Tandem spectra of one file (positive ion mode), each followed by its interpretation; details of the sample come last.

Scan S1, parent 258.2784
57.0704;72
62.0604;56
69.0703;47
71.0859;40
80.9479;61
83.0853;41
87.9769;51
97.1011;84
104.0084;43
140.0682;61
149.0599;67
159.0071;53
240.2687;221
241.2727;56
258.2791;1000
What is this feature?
Likely formula C16H35NO ([M+H]+, ion C16H36NO+). RT = 4.9 min.
Peak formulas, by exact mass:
258.2791: C16H36NO+ (precursor)
240.2687: C16H34N+ (loss of H2O)
97.1011: C7H13+
83.0853: C6H11+
71.0859: C5H11+
69.0703: C5H9+
62.0604: C2H8NO+
57.0704: C4H9+
Chance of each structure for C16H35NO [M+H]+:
1-aminohexadecan-2-ol, CCCCCCCCCCCCCCC(O)CN (34%)
1-amino-4-hexyldecan-2-ol, CCCCCCC(CCCCCC)CC(O)CN (6%)
other (60%)

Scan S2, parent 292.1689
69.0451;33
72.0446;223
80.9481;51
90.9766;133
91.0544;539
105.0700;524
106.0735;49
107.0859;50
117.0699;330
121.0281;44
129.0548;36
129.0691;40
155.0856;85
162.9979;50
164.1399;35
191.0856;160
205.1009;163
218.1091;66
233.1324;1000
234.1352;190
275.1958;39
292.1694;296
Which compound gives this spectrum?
Likely formula C20H21NO ([M+H]+, ion C20H22NO+). Class: Dibenzocycloheptenes. RT = 4.9 min.
Peak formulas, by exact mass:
292.1694: C20H22NO+ (precursor)
233.1324: C18H17+ (loss of C2H5NO)
205.1009: C16H13+ (loss of C4H9NO)
191.0856: C15H11+
155.0856: C12H11+
117.0699: C9H9+
107.0859: C8H11+
105.0700: C8H9+
91.0544: C7H7+
72.0446: C3H6NO+
Chance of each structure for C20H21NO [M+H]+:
CN(C=O)CCC=C1c2ccccc2CCc2ccccc21 (30%)
CC(=O)NCCC=C1c2ccccc2CCc2ccccc21 (in silico) (7%)
other (63%)

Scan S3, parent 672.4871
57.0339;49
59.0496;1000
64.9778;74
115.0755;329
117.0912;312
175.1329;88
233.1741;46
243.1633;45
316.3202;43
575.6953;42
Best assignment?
Likely formula C33H66O12 ([M+NH4]+, ion C33H70NO12+). Class: Organooxygen compounds. RT = 4.9 min.
Peak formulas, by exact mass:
316.3202: C19H42NO2+
233.1741: C12H25O4+
175.1329: C9H19O3+
117.0912: C6H13O2+
115.0755: C6H11O2+
59.0496: C3H7O+
57.0339: C3H5O+
Chance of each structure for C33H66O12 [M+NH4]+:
CC(O)COC(C)COC(C)COC(C)COC(C)COC(C)COC(C)COC(C)COC(C)COC(C)COCC1CO1 (in silico) (8%)
CC(CO)OCC(C)OCC(C)OCC(C)OCC(C)OCC(C)OCC(C)OCC(C)OCC(C)OCC(C)OCC1CO1 (in silico) (3%)
other (89%)

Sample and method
Organism: Mus musculus
MS platform: Q Exactive
Study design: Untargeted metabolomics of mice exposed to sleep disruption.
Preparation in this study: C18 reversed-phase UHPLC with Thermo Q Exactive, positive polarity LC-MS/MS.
Material: standard mix
Method: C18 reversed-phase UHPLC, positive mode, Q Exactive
Strain: C57BL/6N
Run type: standard
Project: ONR MouseStudy
